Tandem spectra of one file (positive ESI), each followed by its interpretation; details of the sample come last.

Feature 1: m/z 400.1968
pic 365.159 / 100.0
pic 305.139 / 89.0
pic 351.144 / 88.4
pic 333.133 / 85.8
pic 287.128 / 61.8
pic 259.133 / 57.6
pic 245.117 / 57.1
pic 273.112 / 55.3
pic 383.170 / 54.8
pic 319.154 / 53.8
Likely formula C19H26O8 ([M+NH4]+, ion C19H30NO8+). Elutes at 6.8 min.
Assigned peaks: 259.133 C16H19O3+; 273.112 C16H17O4+; 287.128 C17H19O4+; 305.139 C17H21O5+ (C2H9NO3 lost); 319.154 C18H23O5+ (CH7NO3 lost); 333.133 C18H21O6+ (CH9NO2 lost); 351.144 C18H23O7+ (CH7NO lost); 365.159 C19H25O7+ (H2O + NH3 lost); 383.170 C19H27O8+ (NH3 lost)

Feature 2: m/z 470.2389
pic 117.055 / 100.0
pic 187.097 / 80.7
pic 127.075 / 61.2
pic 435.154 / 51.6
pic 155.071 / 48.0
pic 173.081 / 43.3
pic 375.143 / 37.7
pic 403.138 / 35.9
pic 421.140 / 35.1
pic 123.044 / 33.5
Ion formula C23H36NO9+; adduct and structure open. Elutes at 6.8 min.
Assigned peaks: 117.055 C5H9O3+; 123.044 C7H7O2+; 127.075 C7H11O2+; 155.071 C8H11O3+; 173.081 C8H13O4+; 187.097 C9H15O4+; 375.143 C20H23O7+ (C3H13NO2 lost)

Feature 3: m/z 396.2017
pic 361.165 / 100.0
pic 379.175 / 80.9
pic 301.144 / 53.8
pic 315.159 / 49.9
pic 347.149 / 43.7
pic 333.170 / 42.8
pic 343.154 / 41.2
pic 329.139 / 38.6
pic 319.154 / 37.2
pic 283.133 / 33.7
Likely formula C20H26O7 ([M+NH4]+, ion C20H30NO7+). Elutes at 6.8 min.
Assigned peaks: 283.133 C18H19O3+; 301.144 C18H21O4+ (C2H9NO3 lost); 315.159 C19H23O4+ (CH7NO3 lost); 319.154 C18H23O5+ (C2H7NO2 lost); 329.139 C19H21O5+ (CH9NO2 lost); 333.170 C19H25O5+ (CH5NO2 lost); 343.154 C20H23O5+ (2 H2O + NH3 lost); 347.149 C19H23O6+ (CH7NO lost); 361.165 C20H25O6+ (H2O + NH3 lost); 379.175 C20H27O7+ (NH3 lost)

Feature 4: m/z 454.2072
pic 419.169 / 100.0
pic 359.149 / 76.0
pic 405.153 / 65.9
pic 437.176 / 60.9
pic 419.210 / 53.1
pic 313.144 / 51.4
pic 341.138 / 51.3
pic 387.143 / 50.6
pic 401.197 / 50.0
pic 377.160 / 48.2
Likely formula C22H28O9 ([M+NH4]+, ion C22H32NO9+). Elutes at 6.8 min.
Assigned peaks: 313.144 C19H21O4+; 341.138 C20H21O5+; 359.149 C20H23O6+ (C2H9NO3 lost); 377.160 C20H25O7+ (C2H7NO2 lost); 387.143 C21H23O7+ (CH9NO2 lost); 419.169 C22H27O8+ (H2O + NH3 lost)

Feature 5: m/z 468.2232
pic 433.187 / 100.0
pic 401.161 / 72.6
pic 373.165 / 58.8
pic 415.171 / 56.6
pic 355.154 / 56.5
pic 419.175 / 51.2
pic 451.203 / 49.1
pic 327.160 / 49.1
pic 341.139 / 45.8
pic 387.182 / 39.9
Likely formula C23H30O9 ([M+NH4]+, ion C23H34NO9+). Elutes at 6.8 min.
Assigned peaks: 327.160 C20H23O4+; 341.139 C20H21O5+; 355.154 C21H23O5+; 373.165 C21H25O6+ (C2H9NO3 lost); 401.161 C22H25O7+ (CH9NO2 lost); 433.187 C23H29O8+ (H2O + NH3 lost)

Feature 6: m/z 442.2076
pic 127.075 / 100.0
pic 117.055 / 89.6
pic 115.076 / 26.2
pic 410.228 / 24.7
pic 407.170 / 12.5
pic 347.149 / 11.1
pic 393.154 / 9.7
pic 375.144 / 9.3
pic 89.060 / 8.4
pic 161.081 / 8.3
Likely formula C21H28O9 ([M+NH4]+, ion C21H32NO9+). Elutes at 6.7 min.
Assigned peaks: 89.060 C4H9O2+; 115.076 C6H11O2+; 117.055 C5H9O3+; 127.075 C7H11O2+; 161.081 C7H13O4+; 347.149 C19H23O6+ (C2H9NO3 lost); 375.144 C20H23O7+ (CH9NO2 lost); 393.154 C20H25O8+ (CH7NO lost); 407.170 C21H27O8+ (H2O + NH3 lost)

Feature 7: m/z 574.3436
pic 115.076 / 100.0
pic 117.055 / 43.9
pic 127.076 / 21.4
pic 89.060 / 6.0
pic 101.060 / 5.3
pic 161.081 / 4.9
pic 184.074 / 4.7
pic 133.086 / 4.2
Likely formula C25H48O13 ([M+NH4]+, ion C25H52NO13+). Class: Carboxylic acids and derivatives. Elutes at 6.7 min.
Possible structures for C25H48O13 [M+NH4]+ (probability): 0.06 CCCC(=O)OCCOCCOCCOCCOCCOCCOCCOCCOCCOCC(=O)OC; 0.05 CCCC(=O)OCCOCCOCCOCCOCCOCCOCCOCCOCCOCCC(=O)O; 0.89 none of these
Assigned peaks: 89.060 C4H9O2+; 101.060 C5H9O2+; 115.076 C6H11O2+; 117.055 C5H9O3+; 127.076 C7H11O2+; 133.086 C6H13O3+; 161.081 C7H13O4+

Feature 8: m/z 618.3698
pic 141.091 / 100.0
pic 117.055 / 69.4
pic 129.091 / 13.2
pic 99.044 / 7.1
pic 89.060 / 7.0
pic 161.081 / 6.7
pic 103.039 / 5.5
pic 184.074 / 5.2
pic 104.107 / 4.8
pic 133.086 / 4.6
Likely formula C27H52O14 ([M+NH4]+, ion C27H56NO14+). Class: Carboxylic acids and derivatives. Elutes at 6.7 min.
Assigned peaks: 89.060 C4H9O2+; 99.044 C5H7O2+; 103.039 C4H7O3+; 117.055 C5H9O3+; 129.091 C7H13O2+; 133.086 C6H13O3+; 141.091 C8H13O2+; 161.081 C7H13O4+

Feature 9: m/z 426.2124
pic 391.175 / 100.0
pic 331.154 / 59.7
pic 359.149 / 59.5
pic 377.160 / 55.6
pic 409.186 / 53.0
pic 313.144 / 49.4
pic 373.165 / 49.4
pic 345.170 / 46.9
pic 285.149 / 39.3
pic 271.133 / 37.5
Likely formula C21H28O8 ([M+NH4]+, ion C21H32NO8+). Elutes at 6.7 min.
Assigned peaks: 285.149 C18H21O3+; 313.144 C19H21O4+; 331.154 C19H23O5+ (C2H9NO3 lost); 345.170 C20H25O5+ (CH7NO3 lost); 359.149 C20H23O6+ (CH9NO2 lost); 373.165 C21H25O6+ (2 H2O + NH3 lost); 377.160 C20H25O7+ (CH7NO lost); 391.175 C21H27O7+ (H2O + NH3 lost); 409.186 C21H29O8+ (NH3 lost)

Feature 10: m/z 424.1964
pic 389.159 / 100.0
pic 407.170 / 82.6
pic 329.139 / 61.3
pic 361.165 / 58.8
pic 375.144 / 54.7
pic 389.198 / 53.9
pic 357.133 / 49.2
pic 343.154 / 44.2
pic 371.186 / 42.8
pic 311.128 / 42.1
Likely formula C21H26O8 ([M+NH4]+, ion C21H30NO8+). Elutes at 6.8 min.
Assigned peaks: 311.128 C19H19O4+; 329.139 C19H21O5+ (C2H9NO3 lost); 343.154 C20H23O5+ (CH7NO3 lost); 357.133 C20H21O6+ (CH9NO2 lost); 361.165 C20H25O6+ (CH5NO2 lost); 375.144 C20H23O7+ (CH7NO lost); 389.159 C21H25O7+ (H2O + NH3 lost); 407.170 C21H27O8+ (NH3 lost)

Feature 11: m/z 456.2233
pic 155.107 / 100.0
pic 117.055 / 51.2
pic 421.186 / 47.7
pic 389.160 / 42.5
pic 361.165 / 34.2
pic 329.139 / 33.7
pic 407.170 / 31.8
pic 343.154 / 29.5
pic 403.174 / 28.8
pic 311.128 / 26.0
Likely formula C22H30O9 ([M+NH4]+, ion C22H34NO9+). Elutes at 6.7 min.
Assigned peaks: 117.055 C5H9O3+; 155.107 C9H15O2+; 311.128 C19H19O4+; 329.139 C19H21O5+; 343.154 C20H23O5+; 361.165 C20H25O6+ (C2H9NO3 lost); 389.160 C21H25O7+ (CH9NO2 lost); 407.170 C21H27O8+ (CH7NO lost); 421.186 C22H29O8+ (H2O + NH3 lost)

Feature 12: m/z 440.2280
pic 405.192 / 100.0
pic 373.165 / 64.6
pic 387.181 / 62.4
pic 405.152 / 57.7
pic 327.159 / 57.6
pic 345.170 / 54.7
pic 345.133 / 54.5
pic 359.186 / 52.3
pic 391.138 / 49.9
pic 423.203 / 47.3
Likely formula C22H30O8 ([M+NH4]+, ion C22H34NO8+). Elutes at 6.8 min.
Assigned peaks: 327.159 C20H23O4+; 345.133 C19H21O6+ (C3H13NO2 lost); 345.170 C20H25O5+ (C2H9NO3 lost); 359.186 C21H27O5+ (CH7NO3 lost); 373.165 C21H25O6+ (CH9NO2 lost); 387.181 C22H27O6+ (2 H2O + NH3 lost); 405.192 C22H29O7+ (H2O + NH3 lost); 423.203 C22H31O8+ (NH3 lost)

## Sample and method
Source given for the study: Ocean Environmental Samples
MS platform: Q Exactive
Method: Q Exactive
Dataset: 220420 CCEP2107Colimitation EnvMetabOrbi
Keywords: Ocean
Accession: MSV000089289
